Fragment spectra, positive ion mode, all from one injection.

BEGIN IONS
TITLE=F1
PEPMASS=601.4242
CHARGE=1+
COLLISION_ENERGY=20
107.0822 31
119.0859 50 C9H11+
123.0859 41
133.1048 42
143.0871 40 C11H11+
145.1034 53
147.1151 29 C11H15+
157.0936 33
157.1037 41
159.1168 41 C12H15+
165.0921 54 C10H13O2+
197.1323 50 C15H17+
221.1555 100 C14H21O2+
601.4244 50 C40H57O4+ precursor
END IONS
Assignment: The ion is C40H57O4+. Likely class: Prenol lipids. Confidence 0.98. RT = 181 s.
Candidates for C40H56O4 [M+H]+, with the chance of each: 9'-cis-neoxanthin, CC(C=C=C1C(C)(C)CC(O)CC1(C)O)=CC=CC(C)=CC=CC=C(C)C=CC=C(C)C=CC12OC1(C)CC(O)CC2(C)C, p=0.10 | Nostoxanthin, CC(C=CC=C(C)C=CC1=C(C)CC(O)C(O)C1(C)C)=CC=CC=C(C)C=CC=C(C)C=CC1=C(C)CC(O)C(O)C1(C)C, p=0.03 | not listed, p=0.87

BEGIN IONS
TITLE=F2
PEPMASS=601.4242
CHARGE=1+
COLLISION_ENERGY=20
107.0882 29
119.0840 26 C9H11+
121.1038 26
133.1030 26 C10H13+
145.1015 40 C11H13+
157.1031 30
159.1186 28 C12H15+
165.0917 41 C10H13O2+
171.1188 22 C13H15+
185.1320 20 C14H17+
197.1348 22 C15H17+
199.1541 19
210.1303 20
221.1558 100 C14H21O2+
END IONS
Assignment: The ion is C40H57O4+. Likely class: Prenol lipids. Confidence 0.96. RT = 181 s

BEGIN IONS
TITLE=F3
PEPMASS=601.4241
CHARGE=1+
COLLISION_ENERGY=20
105.0729 21
107.0839 28 C8H11+
119.0870 37 C9H11+
121.1024 24 C9H13+
145.1020 30 C11H13+
157.1013 42 C12H13+
159.1220 18
165.0950 46
171.1197 27
183.1150 18 C14H15+
197.1332 18 C15H17+
203.1424 23 C14H19O+
209.1311 23 C16H17+
221.1534 100 C14H21O2+
END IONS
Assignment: The ion is C40H57O4+. Likely class: Prenol lipids. Confidence 1.00. RT = 182 s

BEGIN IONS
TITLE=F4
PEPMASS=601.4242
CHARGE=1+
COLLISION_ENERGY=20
105.0716 13 C8H9+
119.0866 21 C9H11+
121.1017 14 C9H13+
133.1006 15 C10H13+
145.1023 21 C11H13+
157.0992 23
159.1184 24 C12H15+
165.0948 54
171.1157 15 C13H15+
181.1207 19 C11H17O2+
197.1334 17 C15H17+
203.1441 18 C14H19O+
221.1547 100 C14H21O2+
601.4319 21 C40H57O4+ precursor
END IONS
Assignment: The ion is C40H57O4+. Likely class: Prenol lipids. Confidence 1.00. RT = 184 s

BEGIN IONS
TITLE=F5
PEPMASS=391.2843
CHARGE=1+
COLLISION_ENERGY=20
105.0758 4
107.0836 9
119.0861 5 C9H11+
121.0330 9
121.1086 5
133.1095 6
137.1348 13
147.1141 6
147.1223 5
148.9801 4
149.0247 100 C8H5O3+
149.1304 4
150.0318 10
161.1353 8
END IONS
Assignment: The ion is C24H39O4+. Likely class: Benzene and substituted derivatives. Confidence 0.95. RT = 191 s.
Candidates for C24H38O4 [M+H]+, with the chance of each: 2-O-octan-3-yl 1-O-octyl benzene-1,2-dicarboxylate, CCCCCCCCOC(=O)c1ccccc1C(=O)OC(CC)CCCCC, p=0.13 | 2-hexadecoxycarbonylbenzoic acid, CCCCCCCCCCCCCCCCOC(=O)c1ccccc1C(=O)O, p=0.07 | Dioctyl Phthalate, CCCCCCCCOC(=O)c1ccccc1C(=O)OCCCCCCCC, p=0.05 | not listed, p=0.75

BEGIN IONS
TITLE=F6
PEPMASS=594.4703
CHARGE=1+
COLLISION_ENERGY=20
109.1033 7
133.0977 5
135.0884 4
147.1161 20 C11H15+
151.1492 4 C11H19+
161.1307 8 C12H17+
165.1626 5 C12H21+
175.1498 6 C13H19+
215.1784 5 C16H23+
229.1957 4 C17H25+
262.2497 10
397.3822 100 C29H49+ loss of C6H15NO6
398.3847 34
399.3768 7
END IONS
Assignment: [M+NH4]+ of C35H60O6: Daucosterol, CCC(CCC(C)C1CCC2C3CC=C4CC(OC5OC(CO)C(O)C(O)C5O)CCC4(C)C3CCC12C)C(C)C, or an isomer much like it. Likely class: Steroids and steroid derivatives. Confidence 0.93. RT = 203 s.
Candidates for C35H60O6 [M+NH4]+, with the chance of each: Daucosterol, CCC(CCC(C)C1CCC2C3CC=C4CC(OC5OC(CO)C(O)C(O)C5O)CCC4(C)C3CCC12C)C(C)C, p=0.33 | CCC(CCC(C)C1CCC2(C)C3CC=C4CC(OC5OC(CO)C(O)C(O)C5O)CCC4C3CCC12C)C(C)C, p=0.06 | CCC(CCC(C)C1CCC2C3CC=C4CC(OC5C(O)C(O)OC(CO)C5O)CCC4(C)C3CCC12C)C(C)C, p=0.04 | CCC(CCC(C)C1CCC2C3CC=C4C(OC5OC(CO)C(O)C(O)C5O)CCCC4(C)C3CCC12C)C(C)C, p=0.04 | not listed, p=0.53

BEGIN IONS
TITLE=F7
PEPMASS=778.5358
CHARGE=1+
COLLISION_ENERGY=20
184.0729 100 C5H15NO4P+
185.0773 5
778.5344 22 C44H77NO8P+ precursor
END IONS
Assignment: Ion C44H77NO8P+, likely [M+H]+ of C44H76NO8P; structure open. Likely class: Glycerophospholipids. Confidence 0.96. RT = 214 s

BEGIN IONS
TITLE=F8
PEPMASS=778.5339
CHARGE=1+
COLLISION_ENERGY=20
184.0733 100 C5H15NO4P+
185.0775 7
778.5344 21 C44H77NO8P+ precursor
END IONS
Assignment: Ion C44H77NO8P+, likely [M+H]+ of C44H76NO8P; structure open. Likely class: Glycerophospholipids. Confidence 0.96. RT = 216 s

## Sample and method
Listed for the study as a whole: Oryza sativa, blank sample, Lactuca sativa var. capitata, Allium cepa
Mass spectrometer: Waters Xevo G2 Q-Tof
This injection: growth med: soil (promix and vermiculite); tissue: leaf, stem; cultivar: Fresh red; organism: Allium cepa
Study: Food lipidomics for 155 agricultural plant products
